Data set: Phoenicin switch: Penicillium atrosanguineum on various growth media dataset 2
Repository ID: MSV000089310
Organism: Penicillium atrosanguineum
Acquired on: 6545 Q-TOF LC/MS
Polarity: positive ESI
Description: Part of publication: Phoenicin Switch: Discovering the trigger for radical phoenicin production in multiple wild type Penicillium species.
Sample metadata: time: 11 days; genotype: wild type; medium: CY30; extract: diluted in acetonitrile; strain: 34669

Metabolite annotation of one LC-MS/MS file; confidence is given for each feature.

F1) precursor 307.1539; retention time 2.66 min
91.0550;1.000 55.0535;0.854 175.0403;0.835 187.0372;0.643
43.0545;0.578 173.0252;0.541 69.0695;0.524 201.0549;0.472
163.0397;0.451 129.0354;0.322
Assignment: C17H23O5+; most likely C17H22O5 as [M+H]+. No structure assigned. Confidence 0.92.
Annotated peaks: 175.0403 = C10H7O3+; 163.0397 = C9H7O3+; 91.0550 = C7H7+; 69.0695 = C5H9+; 55.0535 = C4H7+; 43.0545 = C3H7+

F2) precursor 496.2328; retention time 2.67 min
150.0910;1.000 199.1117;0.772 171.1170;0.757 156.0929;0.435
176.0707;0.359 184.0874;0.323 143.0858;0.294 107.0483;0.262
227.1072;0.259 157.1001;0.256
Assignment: Composition C28H34NO7+; not identified further. Confidence 0.91.
Annotated peaks: 227.1072 = C15H15O2+; 199.1117 = C14H15O+; 176.0707 = C10H10NO2+; 171.1170 = C13H15+; 157.1001 = C12H13+; 150.0910 = C9H12NO+; 143.0858 = C11H11+; 107.0483 = C7H7O+

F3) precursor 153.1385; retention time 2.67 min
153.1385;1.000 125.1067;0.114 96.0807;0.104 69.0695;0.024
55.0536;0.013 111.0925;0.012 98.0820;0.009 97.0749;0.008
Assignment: Composition C9H17N2+; not identified further. Likely class: Azepanes. Confidence 1.00.
Annotated peaks: 153.1385 = C9H17N2+ (precursor); 125.1067 = C7H13N2+; 111.0925 = C6H11N2+; 97.0749 = C5H9N2+; 96.0807 = C6H10N+; 69.0695 = C5H9+; 55.0536 = C4H7+

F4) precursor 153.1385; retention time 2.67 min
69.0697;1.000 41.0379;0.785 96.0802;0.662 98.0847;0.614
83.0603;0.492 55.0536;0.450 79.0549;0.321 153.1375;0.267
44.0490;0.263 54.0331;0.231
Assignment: Tentative: 1,8-Diazabicyclo[5.4.0]undec-7-ene (C9H16N2, [M+H]+), C1CCC2=NCCCN2CC1, or a close isomer.
Annotated peaks: 153.1375 = C9H17N2+ (precursor); 96.0802 = C6H10N+; 83.0603 = C4H7N2+; 79.0549 = C6H7+; 69.0697 = C5H9+; 55.0536 = C4H7+; 54.0331 = C3H4N+; 44.0490 = C2H6N+; 41.0379 = C3H5+

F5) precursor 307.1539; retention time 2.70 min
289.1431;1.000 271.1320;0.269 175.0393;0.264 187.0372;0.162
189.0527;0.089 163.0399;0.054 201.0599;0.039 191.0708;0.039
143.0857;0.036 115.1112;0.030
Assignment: C17H23O5+; most likely C17H22O5 as [M+H]+. No structure assigned. Confidence 0.95.
Annotated peaks: 289.1431 = C17H21O4+; 271.1320 = C17H19O3+; 189.0527 = C11H9O3+; 175.0393 = C10H7O3+; 163.0399 = C9H7O3+

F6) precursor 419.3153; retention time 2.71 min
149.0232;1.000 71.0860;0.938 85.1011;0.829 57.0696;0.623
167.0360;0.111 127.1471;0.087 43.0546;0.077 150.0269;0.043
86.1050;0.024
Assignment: C26H42O4, seen as [M+H]+. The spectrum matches Bis(3,5,5-trimethylhexyl) phthalate, CC(CCOC(=O)c1ccccc1C(=O)OCCC(C)CC(C)(C)C)CC(C)(C)C (MSI level 2). Regioisomers cannot be ruled out by MS2.
Annotated peaks: 149.0232 = C8H5O3+; 127.1471 = C9H19+; 85.1011 = C6H13+; 71.0860 = C5H11+; 57.0696 = C4H9+; 43.0546 = C3H7+

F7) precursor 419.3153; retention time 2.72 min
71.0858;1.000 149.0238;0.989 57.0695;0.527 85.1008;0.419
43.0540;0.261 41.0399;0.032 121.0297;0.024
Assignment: Neutral formula C26H42O4 ([M+H]+); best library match Bis(3,5,5-trimethylhexyl) phthalate, SMILES CC(CCOC(=O)c1ccccc1C(=O)OCCC(C)CC(C)(C)C)CC(C)(C)C. Alternative with the same formula: Maxacalcitol (C=C1C(=CC=C2CCCC3(C)C2CCC3C(C)OCCC(C)(C)O)CC(O)CC1O).
Annotated peaks: 149.0238 = C8H5O3+; 85.1008 = C6H13+; 71.0858 = C5H11+; 57.0695 = C4H9+; 43.0540 = C3H7+

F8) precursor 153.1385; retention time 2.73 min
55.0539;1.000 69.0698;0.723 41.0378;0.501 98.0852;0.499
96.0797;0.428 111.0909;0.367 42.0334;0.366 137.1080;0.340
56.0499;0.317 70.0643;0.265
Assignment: Level 3: C9H16N2 | [M+H]+ | 1,8-Diazabicyclo[5.4.0]undec-7-ene or isomer | C1CCC2=NCCCN2CC1.
Annotated peaks: 137.1080 = C8H13N2+; 111.0909 = C6H11N2+; 96.0797 = C6H10N+; 69.0698 = C5H9+; 56.0499 = C3H6N+; 55.0539 = C4H7+; 42.0334 = C2H4N+; 41.0378 = C3H5+

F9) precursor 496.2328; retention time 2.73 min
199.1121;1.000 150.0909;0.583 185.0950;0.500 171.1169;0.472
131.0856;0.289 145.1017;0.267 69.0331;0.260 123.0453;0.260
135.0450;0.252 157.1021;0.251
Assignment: Composition C28H34NO7+; not identified further. Confidence 0.91.
Annotated peaks: 199.1121 = C14H15O+; 185.0950 = C13H13O+; 171.1169 = C13H15+; 157.1021 = C12H13+; 150.0909 = C9H12NO+; 145.1017 = C11H13+; 135.0450 = C8H7O2+; 131.0856 = C10H11+; 123.0453 = C7H7O2+; 69.0331 = C4H5O+

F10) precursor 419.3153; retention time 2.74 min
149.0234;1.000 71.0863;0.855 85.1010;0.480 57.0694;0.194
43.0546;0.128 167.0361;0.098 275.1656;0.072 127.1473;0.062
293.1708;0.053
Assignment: Putatively Bis(3,5,5-trimethylhexyl) phthalate (C26H42O4, [M+H]+): CC(CCOC(=O)c1ccccc1C(=O)OCCC(C)CC(C)(C)C)CC(C)(C)C The spectrum does not separate it from Maxacalcitol (C=C1C(=CC=C2CCCC3(C)C2CCC3C(C)OCCC(C)(C)O)CC(O)CC1O).
Annotated peaks: 149.0234 = C8H5O3+; 127.1473 = C9H19+; 85.1010 = C6H13+; 71.0863 = C5H11+; 57.0694 = C4H9+; 43.0546 = C3H7+

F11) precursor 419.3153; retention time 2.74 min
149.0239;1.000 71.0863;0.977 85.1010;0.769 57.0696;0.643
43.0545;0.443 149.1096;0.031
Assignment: [M+H]+ of Bis(3,5,5-trimethylhexyl) phthalate (C26H42O4); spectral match. CC(CCOC(=O)c1ccccc1C(=O)OCCC(C)CC(C)(C)C)CC(C)(C)C Regioisomers cannot be ruled out by MS2.
Annotated peaks: 149.0239 = C8H5O3+; 85.1010 = C6H13+; 71.0863 = C5H11+; 57.0696 = C4H9+; 43.0545 = C3H7+

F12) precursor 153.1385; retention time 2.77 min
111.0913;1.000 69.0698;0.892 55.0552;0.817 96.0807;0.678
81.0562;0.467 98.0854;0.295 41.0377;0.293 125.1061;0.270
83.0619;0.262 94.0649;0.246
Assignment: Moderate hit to 1,8-Diazabicyclo[5.4.0]undec-7-ene, C1CCC2=NCCCN2CC1; C9H16N2 as [M+H]+. The formula is firmer than the structure.
Annotated peaks: 125.1061 = C7H13N2+; 111.0913 = C6H11N2+; 96.0807 = C6H10N+; 83.0619 = C4H7N2+; 69.0698 = C5H9+; 55.0552 = C4H7+; 41.0377 = C3H5+

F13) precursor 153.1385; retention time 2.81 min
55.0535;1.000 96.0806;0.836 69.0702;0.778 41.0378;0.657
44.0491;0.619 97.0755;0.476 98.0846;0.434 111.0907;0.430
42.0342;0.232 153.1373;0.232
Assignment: Putatively 1,8-Diazabicyclo[5.4.0]undec-7-ene (C9H16N2, [M+H]+): C1CN=C2CCCCCN2C1.
Annotated peaks: 153.1373 = C9H17N2+ (precursor); 111.0907 = C6H11N2+; 97.0755 = C5H9N2+; 96.0806 = C6H10N+; 69.0702 = C5H9+; 55.0535 = C4H7+; 44.0491 = C2H6N+; 42.0342 = C2H4N+; 41.0378 = C3H5+

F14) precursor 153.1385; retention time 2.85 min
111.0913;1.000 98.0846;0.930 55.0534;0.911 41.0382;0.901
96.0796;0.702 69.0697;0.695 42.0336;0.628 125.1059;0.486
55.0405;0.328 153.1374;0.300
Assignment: [M+H]+ of 1,8-Diazabicyclo[5.4.0]undec-7-ene (C9H16N2); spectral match. C1CCC2=NCCCN2CC1.
Annotated peaks: 153.1374 = C9H17N2+ (precursor); 125.1059 = C7H13N2+; 111.0913 = C6H11N2+; 96.0796 = C6H10N+; 69.0697 = C5H9+; 55.0534 = C4H7+; 42.0336 = C2H4N+; 41.0382 = C3H5+

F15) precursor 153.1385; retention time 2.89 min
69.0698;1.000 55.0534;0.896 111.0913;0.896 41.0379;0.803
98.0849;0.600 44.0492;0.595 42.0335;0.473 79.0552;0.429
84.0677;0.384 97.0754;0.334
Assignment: Formula C9H16N2, ion [M+H]+. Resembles 1,8-Diazabicyclo[5.4.0]undec-7-ene (C1CCC2=NCCCN2CC1) but not peak for peak; possibly an isomer.
Annotated peaks: 111.0913 = C6H11N2+; 97.0754 = C5H9N2+; 79.0552 = C6H7+; 69.0698 = C5H9+; 55.0534 = C4H7+; 44.0492 = C2H6N+; 42.0335 = C2H4N+; 41.0379 = C3H5+

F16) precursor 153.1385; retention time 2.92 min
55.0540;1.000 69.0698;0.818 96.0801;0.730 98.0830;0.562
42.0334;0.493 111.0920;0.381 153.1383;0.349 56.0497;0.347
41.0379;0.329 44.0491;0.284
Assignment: [M+H]+ of 1,8-Diazabicyclo[5.4.0]undec-7-ene (C9H16N2); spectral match. C1CCC2=NCCCN2CC1.
Annotated peaks: 153.1383 = C9H17N2+ (precursor); 111.0920 = C6H11N2+; 96.0801 = C6H10N+; 69.0698 = C5H9+; 56.0497 = C3H6N+; 55.0540 = C4H7+; 44.0491 = C2H6N+; 42.0334 = C2H4N+; 41.0379 = C3H5+

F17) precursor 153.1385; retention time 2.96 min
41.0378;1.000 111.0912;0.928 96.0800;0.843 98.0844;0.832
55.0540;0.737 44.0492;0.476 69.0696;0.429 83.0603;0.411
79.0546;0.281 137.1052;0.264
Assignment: Formula C9H16N2, ion [M+H]+. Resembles 1,8-Diazabicyclo[5.4.0]undec-7-ene (C1CCC2=NCCCN2CC1) but not peak for peak; possibly an isomer.
Annotated peaks: 137.1052 = C8H13N2+; 111.0912 = C6H11N2+; 96.0800 = C6H10N+; 83.0603 = C4H7N2+; 79.0546 = C6H7+; 69.0696 = C5H9+; 55.0540 = C4H7+; 44.0492 = C2H6N+; 41.0378 = C3H5+

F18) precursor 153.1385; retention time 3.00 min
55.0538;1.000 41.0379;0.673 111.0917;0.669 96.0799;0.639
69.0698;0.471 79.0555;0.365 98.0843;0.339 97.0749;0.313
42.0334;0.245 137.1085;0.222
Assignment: [M+H]+ of 1,8-Diazabicyclo[5.4.0]undec-7-ene (C9H16N2); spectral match. C1CCC2=NCCCN2CC1.
Annotated peaks: 137.1085 = C8H13N2+; 111.0917 = C6H11N2+; 97.0749 = C5H9N2+; 96.0799 = C6H10N+; 79.0555 = C6H7+; 69.0698 = C5H9+; 55.0538 = C4H7+; 42.0334 = C2H4N+; 41.0379 = C3H5+

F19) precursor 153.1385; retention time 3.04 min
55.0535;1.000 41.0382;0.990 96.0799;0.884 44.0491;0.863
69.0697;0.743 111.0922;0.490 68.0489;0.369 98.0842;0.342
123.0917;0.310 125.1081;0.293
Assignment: [M+H]+, C9H16N2, C1CCC2=NCCCN2CC1, 1,8-Diazabicyclo[5.4.0]undec-7-ene [level 2].
Annotated peaks: 125.1081 = C7H13N2+; 123.0917 = C7H11N2+; 111.0922 = C6H11N2+; 96.0799 = C6H10N+; 69.0697 = C5H9+; 68.0489 = C4H6N+; 55.0535 = C4H7+; 44.0491 = C2H6N+; 41.0382 = C3H5+

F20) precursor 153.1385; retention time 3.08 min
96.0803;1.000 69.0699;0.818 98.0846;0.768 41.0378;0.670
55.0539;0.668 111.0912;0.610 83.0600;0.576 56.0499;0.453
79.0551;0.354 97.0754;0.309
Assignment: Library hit: 1,8-Diazabicyclo[5.4.0]undec-7-ene; C9H16N2; [M+H]+; C1CCC2=NCCCN2CC1.
Annotated peaks: 111.0912 = C6H11N2+; 97.0754 = C5H9N2+; 96.0803 = C6H10N+; 83.0600 = C4H7N2+; 79.0551 = C6H7+; 69.0699 = C5H9+; 56.0499 = C3H6N+; 55.0539 = C4H7+; 41.0378 = C3H5+
